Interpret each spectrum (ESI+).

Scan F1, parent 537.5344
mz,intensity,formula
282.2786,999,C18H36NO+
89.0594,466,
133.0856,316,
281.2941,242,C18H37N2+
177.1119,228,
537.5358,215,C34H69N2O2+ precursor
73.0282,211,C3H5O2+
299.3051,205,C18H39N2O+
87.0438,101,C4H7O2+
199.1239,96,
102.0674,74,
456.2683,70,
342.3634,69,
365.0722,66,
386.0132,61,
494.4714,61,
174.1461,61,
103.0716,57,
212.7823,54,
Assignment: Ion C34H69N2O2+, likely [M+H]+ of C34H68N2O2; structure open. Retention 23 s. Collision energy 35.
Ranked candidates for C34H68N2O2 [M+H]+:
- N-[2-(hexadecanoylamino)ethyl]hexadecanamide, CCCCCCCCCCCCCCCC(=O)NCCNC(=O)CCCCCCCCCCCCCCC: 0.38
- 2-hexyl-N-[2-(2-hexyldecanoylamino)ethyl]decanamide, CCCCCCCCC(CCCCCC)C(=O)NCCNC(=O)C(CCCCCC)CCCCCCCC: 0.05
- something else: 0.57

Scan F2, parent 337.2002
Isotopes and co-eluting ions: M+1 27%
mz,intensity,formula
149.0956,999,C10H13O+
81.0695,442,C6H9+
89.0593,350,
69.0695,293,C5H9+
95.0852,292,C7H11+
133.1007,289,C10H13+
83.0851,270,C6H11+
93.0694,263,C7H9+
85.0644,248,C5H9O+
109.1009,240,C8H13+
171.1010,240,C9H15O3+
109.0646,223,C7H9O+
111.0800,222,C7H11O+
67.0539,205,C5H7+
91.0539,190,C7H7+
151.0960,182,C6H15O4+
79.0539,164,C6H7+
153.0902,147,C9H13O2+
71.0851,144,C5H11+
152.0991,127,
97.1007,113,C7H13+
320.3036,112,
135.0800,104,C9H11O+
82.0727,95,
107.0851,94,C8H11+
71.0490,88,C4H7O+
312.3127,84,
137.1656,83,
81.9236,74,
Assignment: Ion formula C19H29O5+; adduct and structure open. Retention 103 s. Collision energy 35.

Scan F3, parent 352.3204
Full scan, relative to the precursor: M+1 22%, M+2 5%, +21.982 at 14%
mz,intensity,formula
335.2938,999,C22H39O2+ (loss of NH3)
81.0695,627,C6H9+
95.0851,584,C7H11+
67.0539,392,C5H7+
109.1008,363,C8H13+
69.0696,277,C5H9+
123.1164,193,C9H15+
352.3205,193,C22H42NO2+ precursor
83.0853,179,C6H11+
317.2830,117,C22H37O+ (loss of H2O + NH3)
93.0694,113,C7H9+
121.1006,103,C9H13+
135.1164,100,C10H15+
149.1319,97,C11H17+
89.0593,97,
97.1008,95,C7H13+
107.0851,83,C8H11+
71.0853,76,C5H11+
101.0594,66,C5H9O2+
97.0644,62,C6H9O+
137.1321,59,C10H17+
91.0540,57,C7H7+
79.0539,57,C6H7+
141.1270,54,C9H17O+
307.2982,53,C21H39O+ (loss of CH3NO)
151.1477,50,C11H19+
133.1005,49,C10H13+
161.1321,47,C12H17+
163.1478,47,C12H19+
299.2726,45,C22H35+ (loss of 2 H2O + NH3)
159.1158,43,C12H15+
265.2152,42,C17H29O2+ (loss of C5H13N)
105.0694,39,
85.1009,39,
272.8964,39,
147.1165,37,
Assignment: Ion formula C22H42NO2+; adduct and structure open. Retention 103 s. Collision energy 35.

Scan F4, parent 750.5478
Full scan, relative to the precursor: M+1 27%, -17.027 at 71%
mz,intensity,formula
750.5435,999,C39H72N7O7+ precursor
637.4639,560,
709.3793,503,
227.1748,409,C12H23N2O2+
199.1800,305,C11H23N2O+
298.2119,288,C15H28N3O3+
722.5533,279,C38H72N7O6+ (loss of CO)
524.3799,225,
185.1279,213,C9H17N2O2+
86.0960,210,C5H12N+
411.2970,209,
253.1904,177,C14H25N2O2+
295.2368,177,C17H31N2O2+
267.2424,172,C16H31N2O+
479.3578,171,C26H47N4O4+
366.2750,164,
340.2589,137,C18H34N3O3+
693.3480,105,
225.1958,104,C13H25N2O+
408.3219,102,
705.5250,94,C38H69N6O6+ (loss of CH3NO)
592.4415,89,C32H58N5O5+
732.5394,88,
383.3012,83,C20H39N4O3+
154.1583,72,C10H20N+
453.3435,64,
496.3861,56,
157.1330,55,C8H17N2O+
609.4638,51,
566.4197,43,
451.3635,40,C25H47N4O3+
86.0984,39,
485.8771,38,
502.1621,37,
642.8093,36,
331.1365,36,
Assignment: Ion C39H72N7O7+, likely [M+H]+ of C39H71N7O7; structure open. Likely class: Carboxylic acids and derivatives. Retention 104 s. Collision energy 35.
Ranked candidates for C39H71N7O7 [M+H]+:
- CC(C)CC1NC(=O)C(C)NC(=O)C(CC(C)C)NC(=O)C(CC(C)C)NC(=O)C(CC(C)C)NC(=O)C(CC(C)C)NC(=O)C(CC(C)C)NC1=O (in silico): 0.13
- something else: 0.87

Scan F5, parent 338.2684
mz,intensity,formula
69.0695,999,C5H9+
81.0696,998,C6H9+
83.0852,926,C6H11+
101.0594,832,C5H9O2+
97.1008,733,C7H13+
321.3134,635,
109.1009,605,C8H13+
89.0594,587,
71.0853,537,C5H11+
95.0851,475,C7H11+
93.0696,397,C7H9+
252.9888,387,
148.1626,386,
86.0623,386,
171.1771,377,
123.0845,376,
237.0375,373,
149.1323,365,C11H17+
171.0844,344,
Assignment: Ion formula C20H36NO3+; adduct and structure open. Retention 106 s. Collision energy 35.

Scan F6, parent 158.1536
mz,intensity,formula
158.1534,999,C9H20NO+ precursor
102.0909,493,C5H12NO+ (loss of C4H8)
57.0696,325,C4H9+
78.9934,36,
152.9537,31,
83.8843,31,
52.0497,30,
146.9672,29,
128.0670,27,
Assignment: Ion C9H20NO+, likely [M+H]+ of C9H19NO; structure open. Retention 108 s. Collision energy 35.

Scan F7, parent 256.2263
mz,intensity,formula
95.0852,999,C7H11+
81.0696,661,C6H9+
69.0695,523,C5H9+
67.0540,479,C5H7+
83.0852,383,C6H11+
55.0540,368,C4H7+
109.1009,265,C8H13+
97.1007,211,C7H13+
111.1162,199,C8H15+
123.1164,199,C9H15+
93.0696,180,C7H9+
133.1014,173,C10H13+
121.1009,169,C9H13+
209.1386,155,
89.0593,154,
Assignment: Ion C15H30NO2+, likely [M+NH4]+ of C15H26O2; structure open. Retention 110 s. Collision energy 35.

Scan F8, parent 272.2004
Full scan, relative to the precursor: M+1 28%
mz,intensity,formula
272.2002,999,C18H26NO+ precursor
159.0674,163,C10H9NO+•
172.0752,72,C11H10NO+ (*CCc1cc(=O)c2ccccc2[nH]1)
173.0831,14,
160.0757,8,C10H10NO+ (*Cc1cc(=O)c2ccccc2[nH]1)
186.0905,7,C12H12NO+ (*CCCc1cc(=O)c2ccccc2[nH]1)
Assignment: [M+H]+, C18H25NO, c1cccc2[nH]c(CCCCCCCCC)cc(=O)c12, 2-Nonylquinolin-4(1h)-One [level 2] Stereochemistry is not determined. Compound class: Organoheterocyclic compounds > Quinolines and derivatives. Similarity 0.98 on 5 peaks. Retention 111 s. Collision energy 35.

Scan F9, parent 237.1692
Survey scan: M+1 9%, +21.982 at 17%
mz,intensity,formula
59.0489,999,C3H7O+
87.0437,197,C4H7O2+
103.0750,133,C5H11O2+
109.0645,44,C7H9O+
167.1539,32,
Assignment: Ion C11H25O5+, likely [M+H]+ of C11H24O5; structure open. Likely class: Organooxygen compounds. Retention 120 s. Collision energy 35.

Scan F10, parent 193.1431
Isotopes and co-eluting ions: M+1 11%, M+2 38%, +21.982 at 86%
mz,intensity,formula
59.0489,999,C3H7O+
57.0332,58,C3H5O+
87.0438,41,C4H7O2+
123.0913,40,
137.1070,35,
Assignment: Ion C9H21O4+, likely [M+H]+ of C9H20O4; structure open. Likely class: Organooxygen compounds. Retention 121 s. Collision energy 35.
Ranked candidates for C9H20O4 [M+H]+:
- 2-[2-(2-hydroxypropoxy)propoxy]propan-1-ol, CC(O)COC(C)COC(C)CO: 0.19
- 1-[2-(2-hydroxypropoxy)propoxy]propan-2-ol, CC(O)COCC(C)OCC(C)O: 0.10
- 3-[3-(3-hydroxypropoxy)propoxy]propan-1-ol, OCCCOCCCOCCCO: 0.07
- something else: 0.64

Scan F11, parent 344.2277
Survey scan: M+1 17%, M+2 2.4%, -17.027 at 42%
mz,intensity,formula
89.0593,999,C4H9O2+
133.0855,640,C6H13O3+
328.2044,515,
134.0889,472,
90.0627,448,
178.1152,117,
177.1115,106,C8H17O4+
72.0805,95,
240.1510,64,
196.1254,60,
62.9606,60,
130.0863,56,
87.0438,55,C4H7O2+
191.9512,55,
91.8833,50,
175.0615,48,
190.2025,47,
191.8792,44,
Assignment: [M+NH4]+ of C14H30O8: heptaethylene glycol, OCCOCCOCCOCCOCCOCCOCCO, or an isomer much like it. Likely class: Organooxygen compounds. Retention 127 s. Collision energy 35.
Ranked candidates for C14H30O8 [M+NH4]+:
- heptaethylene glycol, OCCOCCOCCOCCOCCOCCOCCO: 0.41
- something else: 0.59

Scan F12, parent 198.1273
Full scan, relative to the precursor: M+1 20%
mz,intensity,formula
91.0538,999,C7H7+
198.1277,44,C14H16N+ precursor
180.1019,42,
152.1068,40,
138.0908,31,
Assignment: Ion formula C14H16N+; adduct and structure open. Likely class: Benzene and substituted derivatives. Retention 127 s. Collision energy 35.

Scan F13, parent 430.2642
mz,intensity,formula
87.0437,999,C4H7O2+
103.0387,832,C4H7O3+
89.0593,576,C4H9O2+
133.0853,469,C6H13O3+
314.0605,336,
226.2654,333,
Assignment: Ion C18H40NO10+, likely [M+NH4]+ of C18H36O10; structure open. Retention 128 s. Collision energy 35.
Ranked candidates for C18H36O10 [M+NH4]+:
- CC(=O)OCCOCCOCCOCCOCCOCCOCCOCCO (in silico): 0.19
- OCCOCCOCCOC=COCCOCCOCCOCCOCCO: 0.04
- something else: 0.77

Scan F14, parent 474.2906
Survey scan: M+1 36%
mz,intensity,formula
89.0594,999,C4H9O2+
87.0437,943,C4H7O2+
133.0855,802,C6H13O3+
103.0387,685,C4H7O3+
177.1119,404,C8H17O4+
253.0389,273,
88.9065,264,
217.1434,253,C11H21O4+
157.9429,247,
275.7712,235,
Assignment: Ion C20H44NO11+, likely [M+NH4]+ of C20H40O11; structure open. Retention 129 s. Collision energy 35.
Ranked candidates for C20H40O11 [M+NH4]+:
- CCOC(=O)COCCOCCOCCOCCOCCOCCOCCOCCO (in silico): 0.13
- COC(=O)CCOCCOCCOCCOCCOCCOCCOCCOCCO: 0.06
- something else: 0.81

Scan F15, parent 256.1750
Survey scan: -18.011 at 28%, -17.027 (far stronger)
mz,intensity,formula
89.0594,999,C4H9O2+ (*CCOCCO)
133.0855,554,C6H13O3+ (*CCOCCOCCO)
239.1485,510,C10H23O6+ (loss of NH3)
177.1118,121,C8H17O4+ (*CCOCCOCCOCCO)
151.0959,56,C6H15O4+ (*OCCOCCOCCO)
139.0859,39,
195.1221,38,
70.0647,38,
Assignment: pentaethylene glycol, OCCOCCOCCOCCOCCO; C10H22O6, [M+NH4]+. No standard was run. Likely class: Organooxygen compounds. Retention 129 s. Collision energy 35.
Ranked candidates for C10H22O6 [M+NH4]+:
- pentaethylene glycol, OCCOCCOCCOCCOCCO: 0.91
- something else: 0.09

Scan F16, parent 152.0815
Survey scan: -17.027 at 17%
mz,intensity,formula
152.0814,999,C7H10N3O+ precursor
84.0553,148,C3H6N3+ (loss of C4H4O)
134.0707,138,C7H8N3+ (loss of H2O)
69.0332,130,C4H5O+ (loss of C3H5N3)
96.0552,109,C4H6N3+ (loss of C3H4O)
124.0865,61,C6H10N3+ (loss of CO)
110.0345,55,C4H4N3O+ (loss of C3H6)
107.0603,26,C6H7N2+ (loss of CH3NO)
93.0445,24,C5H5N2+ (loss of C2H5NO)
59.0367,23,
Assignment: Ion C7H10N3O+, likely [M+H]+ of C7H9N3O; structure open. Retention 129 s. Collision energy 35.

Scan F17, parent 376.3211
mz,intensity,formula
376.3214,999,C24H42NO2+ precursor
359.2941,593,C24H39O2+ (loss of NH3)
135.1162,297,C10H15+
95.0851,296,C7H11+
81.0695,257,C6H9+
149.1321,240,C11H17+
107.0852,208,C8H11+
249.1838,193,C16H25O2+
83.0852,189,C6H11+
195.1379,182,C12H19O2+
109.1008,177,C8H13+
186.9112,172,
123.1164,167,C9H15+
342.0898,142,
121.1011,140,C9H13+
360.3326,130,
181.2210,124,
Assignment: Ion formula C24H42NO2+; adduct and structure open. Likely class: Steroids and steroid derivatives. Retention 129 s. Collision energy 35.

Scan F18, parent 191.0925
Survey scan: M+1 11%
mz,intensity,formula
191.0923,999,C9H11N4O+ precursor
108.0552,414,C5H6N3+ (loss of C4H5NO)
81.0444,315,C4H5N2+
148.0866,88,C8H10N3+ (loss of HNCO)
121.0403,39,
Assignment: Ion C9H11N4O+, likely [M+H]+ of C9H10N4O; structure open. Retention 134 s. Collision energy 35.

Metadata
Organism: Homo sapiens
Acquired on: Obitrap ID-X Tribrid
Run details: material: tibial bone; clinical group: deceased body donor; decomposition stage: Skeletonised; time: 219 days post-mortem; method: HILIC, positive ESI, metabolomics
Project: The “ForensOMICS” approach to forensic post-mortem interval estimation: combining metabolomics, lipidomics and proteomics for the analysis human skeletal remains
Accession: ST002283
